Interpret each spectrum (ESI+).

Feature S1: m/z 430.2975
430.294	51	precursor
413.287	26
412.286	100	C26H38NO3+ (H2O lost)
337.249	23
319.243	17	C24H31+
263.179	11
229.159	13	C16H21O+
223.150	12	C17H19+
213.163	17	C16H21+
209.132	15	C16H17+
185.131	11	C14H17+
158.078	21
132.090	11
119.090	14
Assignment: Ion formula C26H40NO4+; adduct and structure open. Likely class: Steroids and steroid derivatives. Possibly formed in the source. tR 339 s.

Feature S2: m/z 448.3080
431.301	26
430.296	74	C26H40NO4+ (H2O lost)
413.289	46
412.283	100	C26H38NO3+ (2 H2O lost)
337.252	26	C24H33O+
320.244	20	C16H34NO5+
319.241	15	C24H31+
210.144	14
199.143	15
158.079	31
157.103	17
133.106	14
119.085	19	C9H11+
105.066	14
Assignment: Ion formula C26H42NO5+; adduct and structure open. Likely class: Steroids and steroid derivatives. tR 339 s.

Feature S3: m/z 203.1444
203.143	100	precursor
185.133	22	C14H17+ (H2O lost)
173.096	9	C12H13O+ (C2H6 lost)
170.109	39
161.127	3
161.095	7	C11H13O+ (C3H6 lost)
160.089	4
157.102	5	C12H13+ (C2H6O lost)
156.093	11
155.085	24	C12H11+ (C2H8O lost)
145.064	6	C10H9O+ (C4H10 lost)
142.078	7
141.069	6	C11H9+ (C3H10O lost)
119.085	5	C9H11+ (C5H8O lost)
Assignment: Ion formula C14H19O+; adduct and structure open. tR 449 s.

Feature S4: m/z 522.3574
522.354	100	precursor
519.337	10
504.347	17	C26H51NO6P+ (H2O lost)
419.209	7
374.736	7
374.255	8
361.738	7
352.332	8
267.230	9
245.118	7	C15H17O3+
184.073	71	C5H15NO4P+
152.149	7
124.995	9
104.107	12	C5H14NO+
Assignment: Lipid: LPC 18:1 (C26H52NO7P, [M+H]+). tR 463 s.

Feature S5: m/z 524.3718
524.371	100	precursor
522.391	26
522.341	12
521.344	16
506.362	9	C26H53NO6P+ (H2O lost)
305.240	10
302.150	9
301.218	10
301.140	36	C11H26O7P+
295.155	8
223.206	17	C15H27O+
223.092	8
184.074	45	C5H15NO4P+
104.109	16
Assignment: Ion formula C26H55NO7P+; adduct and structure open. tR 497 s.

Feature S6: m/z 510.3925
510.391	36	precursor
508.380	4
507.328	6
327.320	3
290.208	7
289.212	6
287.196	8
224.210	14
223.206	100	C15H27O+
185.076	4
184.073	7	C5H15NO4P+
168.078	3
125.002	5
104.108	6	C5H14NO+
Assignment: Ion formula C26H57NO6P+; adduct and structure open. Likely class: Glycerophospholipids. tR 503 s.

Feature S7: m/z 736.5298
736.525	63	precursor
734.580	10
734.488	9
595.513	20	C40H67O3+
482.268	19	C25H41NO6P+
378.279	47
360.259	15
359.255	64
294.283	11
293.288	20
185.077	11
184.074	100	C5H15NO4P+
119.081	14
105.068	13
Assignment: Ion formula C42H75NO7P+; adduct and structure open. tR 516 s.

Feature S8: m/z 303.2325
303.231	100	precursor
301.141	16
285.222	37	C20H29O+ (H2O lost)
261.184	10	C17H25O2+ (C3H6 lost)
233.151	11
161.133	19	C12H17+
149.134	12	C11H17+
147.118	10	C11H15+
135.115	13
133.101	18	C10H13+
125.060	20	C7H9O2+
119.085	26	C9H11+
107.084	13
105.073	10
Assignment: Ion formula C20H31O2+; adduct and structure open. tR 520 s.

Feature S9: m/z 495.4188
493.275	8
277.214	9	C16H30NaO2+
261.212	5
261.118	2
260.205	25
259.203	100	C16H28NaO+
258.198	2
257.186	2
238.225	9
237.221	24
Assignment: Ion formula C32H56NaO2+; adduct and structure open. tR 542 s.

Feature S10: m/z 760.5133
760.505	14	precursor
758.503	3
757.584	2
620.494	2
619.488	3
277.180	5	C17H25O3+
185.075	2
184.074	100	C5H15NO4P+
125.000	3
120.969	2
Assignment: [M+H]+ of PS 34:2, C40H74NO10P. tR 566 s.

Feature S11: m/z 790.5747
790.574	18	precursor
788.599	6
787.593	6
606.537	5
605.535	5
604.524	5
549.474	7
540.304	4
539.287	11
367.306	4
366.299	8	C22H40NO3+
365.301	12
313.271	5
184.074	100	C5H15NO4P+
Assignment: [M+H]+ of PC O-38:7, C46H80NO7P (rule-based lipid annotation). tR 579 s.

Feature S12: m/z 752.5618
750.609	12
750.537	27
749.669	8
749.616	14
749.522	12
738.516	10
734.497	8
610.518	6
609.527	12
353.297	9
185.075	15
184.073	100	C5H15NO4P+
165.096	7
125.003	15
Assignment: The ion is best explained as C43H79NO7P+. tR 589 s.

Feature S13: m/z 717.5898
717.593	30	precursor
715.452	27
714.468	19
655.432	7
575.508	10
547.473	10
543.292	7
486.282	8
387.247	7
385.238	8
359.256	12
184.074	100	C5H15NO4P+
131.085	9	C10H11+
125.000	8
Assignment: [M+H]+ of SM 35:1;O2, C40H81N2O6P (rule-based lipid annotation). tR 591 s.

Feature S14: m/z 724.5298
724.527	97	precursor
722.589	13
722.506	18
721.412	18
585.522	17
584.517	18	C35H71NO3P+
583.503	46
484.279	18	C25H43NO6P+
364.261	67	C18H39NO4P+
362.276	25
361.274	100	C23H37O3+
279.269	16	C19H35O+
184.073	42	C5H15NO4P+
119.085	14	C9H11+
Assignment: Ion formula C41H75NO7P+; adduct and structure open. tR 594 s.

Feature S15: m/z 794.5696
794.567	23	precursor
792.605	7
791.587	8
790.571	6
618.548	3
539.287	4
435.311	3
435.221	3
381.300	3
313.273	4
311.257	5	C19H35O3+
185.077	10
184.074	100	C5H15NO4P+
124.998	4
Assignment: Ion formula C45H81NO8P+; adduct and structure open. Likely class: Glycerophospholipids. tR 594 s.

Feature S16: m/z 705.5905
705.589	23	precursor
703.571	6
703.471	8
702.555	7
692.505	12
550.498	5	C31H69NO4P+
549.479	6	C30H66N2O4P+
186.077	5
185.077	9
184.074	100	C5H15NO4P+
139.115	5
132.103	5	C6H14NO2+
117.090	6
101.107	5	C5H13N2+
Assignment: Lipid: SM 34:0;O2 (C39H81N2O6P, [M+H]+). Sum composition; the individual chains are not resolved. tR 603 s.

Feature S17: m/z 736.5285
736.528	91	precursor
733.501	33
598.526	20
597.526	25	C40H69O3+
596.507	17
595.510	47	C40H67O3+
500.396	41
474.380	20
379.284	17
378.278	46
359.258	62	C23H35O3+
236.149	29
184.073	100	C5H15NO4P+
145.103	20	C11H13+
Assignment: Ion formula C42H75NO7P+; adduct and structure open. Likely class: Glycerophospholipids. tR 609 s.

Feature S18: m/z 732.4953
732.494	100	precursor
730.450	36
672.448	22
595.503	20
378.276	23	C19H41NO4P+
359.258	39	C23H35O3+
346.166	12
320.255	10
306.170	22	C17H24NO4+
300.161	10	C18H22NO3+
262.192	11
260.162	14
185.074	13
184.072	44
Assignment: Lipid: PC O-34:8 (C42H70NO7P, [M+H]+). tR 615 s.

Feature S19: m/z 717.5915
717.589	28	precursor
715.513	6
715.469	5
714.476	5
478.327	5	C24H49NO6P+
477.314	6
474.358	7
359.255	5
217.198	5
185.079	9
184.073	100	C5H15NO4P+
137.056	7
124.998	6	C4HN2O3+
84.928	5
Assignment: Fragments are those of a sphingomyelin. Mass fits SM 35:1;O2, C40H81N2O6P, as [M+H]+. tR 624 s.

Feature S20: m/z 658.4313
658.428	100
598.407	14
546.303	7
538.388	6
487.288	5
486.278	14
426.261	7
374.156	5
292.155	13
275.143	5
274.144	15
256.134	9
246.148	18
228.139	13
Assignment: No confident match or formula. tR 626 s.

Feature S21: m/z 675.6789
617.401	3
505.279	4
340.350	2
339.345	26
338.342	100	C22H44NO+
322.313	2
321.315	6	C22H41O+
303.304	4
279.084	4
261.075	3
239.094	2
233.083	3
184.169	2
149.131	2
Assignment: Ion formula C44H87N2O2+; adduct and structure open. tR 639 s.

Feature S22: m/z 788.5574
788.557	9	precursor
605.495	2
185.075	4
184.074	100	C5H15NO4P+
125.000	4	C2H6O4P+
104.105	2
Assignment: Lipid: PC O-38:8 (C46H78NO7P, [M+H]+). tR 639 s.

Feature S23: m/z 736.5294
736.518	100
734.545	43
733.547	57
720.541	44
663.498	45
598.527	63
597.521	39
558.489	52	C36H64NO3+
500.395	71
474.378	63
378.273	70
359.259	100	C23H35O3+
236.150	63
184.073	91	C5H15NO4P+
Assignment: [M+H]+ of PC O-34:6, C42H74NO7P (rule-based lipid annotation). Sum composition; the individual chains are not resolved. tR 640 s.

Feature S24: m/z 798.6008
798.602	35	precursor
796.574	3
795.601	6
794.691	3
794.593	8
776.523	3
686.401	3
618.539	4
596.390	4
186.079	3
185.077	12
184.074	100	C5H15NO4P+
124.999	4	C2H6O4P+
104.103	3
Assignment: Ion formula C45H85NO8P+; adduct and structure open. tR 642 s.

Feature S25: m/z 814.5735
814.566	82	precursor
796.587	11
793.557	11
759.512	13
756.509	11
637.522	11
632.508	14
591.506	14
353.275	10
313.275	11	C19H37O3+
184.073	100
146.981	26	C2H5NaO4P+
146.119	12	C7H16NO2+
125.002	12
Assignment: Ion formula C46H82NNaO7P+; adduct and structure open. This ion alone may not settle the call. tR 653 s.

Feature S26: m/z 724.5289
724.524	96	precursor
722.511	18
721.517	26
704.547	19
583.507	64	C39H67O3+
542.493	21	C36H64NO2+
488.393	24
484.282	19	C25H43NO6P+
365.260	22
364.261	100	C18H39NO4P+
362.275	39
361.274	84	C23H37O3+
266.283	22	C18H36N+
184.073	42	C5H15NO4P+
Assignment: Ion formula C41H75NO7P+; adduct and structure open. Likely class: Glycerophospholipids. tR 657 s.

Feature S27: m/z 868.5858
868.580	65	precursor
865.610	17
595.279	14
594.277	47
593.277	98
592.265	54
535.266	12
534.252	14
533.256	47
459.229	11	C26H36O5P+
419.169	9
321.144	11	C14H26O6P+
195.113	9
184.074	100	C5H15NO4P+
Assignment: Precursor ion composition C51H83NO8P+; no structure assigned. tR 676 s.

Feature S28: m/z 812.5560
812.553	16	precursor
810.603	10
809.584	9
791.577	13
780.638	8
692.589	9
591.494	36
551.506	17	C35H67O4+
539.297	9
353.268	17	C21H37O4+
313.271	39
239.235	10
196.075	13	C13H10NO+
184.072	100
Assignment: Precursor ion composition C41H82NO12S+; no structure assigned. tR 854 s.

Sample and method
Source: Tunicata
Acquired on: Bruker Maxis qTOF
Preparation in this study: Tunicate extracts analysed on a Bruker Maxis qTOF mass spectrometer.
Method: Bruker Maxis qTOF
Setting: South Africa marine collection
Material: tunicate extract
Title: South African Tunicate Collection
